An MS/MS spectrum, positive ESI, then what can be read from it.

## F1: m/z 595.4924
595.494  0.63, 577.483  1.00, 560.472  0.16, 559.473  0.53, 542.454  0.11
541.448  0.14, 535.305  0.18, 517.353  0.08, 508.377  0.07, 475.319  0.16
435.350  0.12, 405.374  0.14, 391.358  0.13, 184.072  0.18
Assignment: C36H67O6+; most likely C36H66O6 as [M+H]+. No structure assigned. (p = 0.87). Retention time: 124 s.

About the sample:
Run type: pooled QC
Method: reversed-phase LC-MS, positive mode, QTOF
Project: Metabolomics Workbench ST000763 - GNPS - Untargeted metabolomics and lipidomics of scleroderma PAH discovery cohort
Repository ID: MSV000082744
